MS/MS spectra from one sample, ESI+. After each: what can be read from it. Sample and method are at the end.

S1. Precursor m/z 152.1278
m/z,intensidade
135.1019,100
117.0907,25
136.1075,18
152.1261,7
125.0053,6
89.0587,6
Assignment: C6H18NO3+; most likely C6H14O3 as [M+NH4]+. No structure assigned. It comes off at 1.0 min.
Fragment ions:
  89.0587: C4H9O2+ (C2H9NO lost)
  117.0907: C6H13O2+ (H2O + NH3 lost)
  135.1019: C6H15O3+ (NH3 lost)
Possible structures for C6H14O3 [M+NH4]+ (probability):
  2-(2-Ethoxyethoxy)ethanol, CCOCCOCCO (40%)
  Diglyme, COCCOCCOC (3%)
  something else (57%)

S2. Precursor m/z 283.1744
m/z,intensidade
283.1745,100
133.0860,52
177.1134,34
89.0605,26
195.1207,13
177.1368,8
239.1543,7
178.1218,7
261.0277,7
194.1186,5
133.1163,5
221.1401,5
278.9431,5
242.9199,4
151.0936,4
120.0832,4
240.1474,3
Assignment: Hexaethylene glycol, OCCOCCOCCOCCOCCOCCO; C12H26O7, [M+H]+. No standard was run. Likely class: Organooxygen compounds. It comes off at 2.1 min.
Fragment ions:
  89.0605: C4H9O2+ (piece *CCOCCO)
  133.0860: C6H13O3+ (piece *CCOCCOCCO)
  177.1134: C8H17O4+ (piece *CCOCCOCCOCCO)
  195.1207: C8H19O5+ (piece *OCCOCCOCCOCCO)
  221.1401: C10H21O5+ (piece *CCOCCOCCOCCOCCO)
  283.1745: C12H27O7+ precursor
Possible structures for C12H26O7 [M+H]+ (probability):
  Hexaethylene glycol, OCCOCCOCCOCCOCCOCCO (93%)
  something else (7%)

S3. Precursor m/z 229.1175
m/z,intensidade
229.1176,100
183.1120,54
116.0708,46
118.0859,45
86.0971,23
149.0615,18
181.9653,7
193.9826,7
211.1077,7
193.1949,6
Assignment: C10H17N2O4+; most likely C10H16N2O4 as [M+H]+. No structure assigned. Likely class: Carboxylic acids and derivatives. It comes off at 1.5 min.
Fragment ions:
  86.0971: C5H12N+
  116.0708: C5H10NO2+
  118.0859: C5H12NO2+
  149.0615: C9H9O2+ (CH8N2O2 lost)
  183.1120: C9H15N2O2+ (CH2O2 lost)
  211.1077: C10H15N2O3+ (H2O lost)
  229.1176: C10H17N2O4+ precursor
Possible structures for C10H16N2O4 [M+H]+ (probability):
  Pyroglutamylvaline, CC(C)C(NC(=O)C1CCC(=O)N1)C(=O)O (30%)
  3-(3,6-dioxo-5-propan-2-ylpiperazin-2-yl)propanoic acid, CC(C)C1NC(=O)C(CCC(=O)O)NC1=O (11%)
  something else (59%)

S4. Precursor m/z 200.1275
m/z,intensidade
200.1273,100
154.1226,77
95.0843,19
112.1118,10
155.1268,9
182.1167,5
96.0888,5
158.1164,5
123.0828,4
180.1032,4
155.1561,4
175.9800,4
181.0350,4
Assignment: C10H18NO3+; most likely C10H17NO3 as [M+H]+. No structure assigned. Likely class: Carboxylic acids and derivatives. It comes off at 2.0 min.
Fragment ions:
  95.0843: C7H11+
  112.1118: C7H14N+ (C3H4O3 lost)
  154.1226: C9H16NO+ (CH2O2 lost)
  158.1164: C8H16NO2+ (C2H2O lost)
  182.1167: C10H16NO2+ (H2O lost)
  200.1273: C10H18NO3+ precursor
Possible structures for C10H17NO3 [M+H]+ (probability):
  4-(acetamidomethyl)cyclohexane-1-carboxylic acid, CC(=O)NCC1CCC(C(=O)O)CC1 (27%)
  1-acetamido-4-methylcyclohexane-1-carboxylic acid, CC(=O)NC1(C(=O)O)CCC(C)CC1 (7%)
  2-acetamido-2-cyclohexylacetic acid, CC(=O)NC(C(=O)O)C1CCCCC1 (6%)
  something else (60%)

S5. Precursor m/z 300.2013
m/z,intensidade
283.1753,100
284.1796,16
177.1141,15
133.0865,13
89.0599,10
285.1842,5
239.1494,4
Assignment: Hexaethylene glycol, OCCOCCOCCOCCOCCOCCO; C12H26O7, [M+NH4]+. No standard was run. Likely class: Organooxygen compounds. It comes off at 2.1 min.
Fragment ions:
  89.0599: C4H9O2+ (piece *CCOCCO)
  133.0865: C6H13O3+ (piece *CCOCCOCCO)
  239.1494: C10H23O6+ (piece *OCCOCCOCCOCCOCCO)
  283.1753: C12H27O7+ (NH3 lost)
Possible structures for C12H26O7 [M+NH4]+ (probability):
  Hexaethylene glycol, OCCOCCOCCOCCOCCOCCO (96%)
  something else (4%)

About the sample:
Organism: Homo sapiens
Acquired on: maXis
Preparation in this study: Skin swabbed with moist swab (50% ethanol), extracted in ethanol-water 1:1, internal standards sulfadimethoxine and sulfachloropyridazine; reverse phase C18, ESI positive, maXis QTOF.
Run details: extract: ethanol-water 1:1; material: facial skin swab; clinical group: healthy; method: C18 reverse phase, ESI positive, maXis
Title: Shiseido skin samples
MassIVE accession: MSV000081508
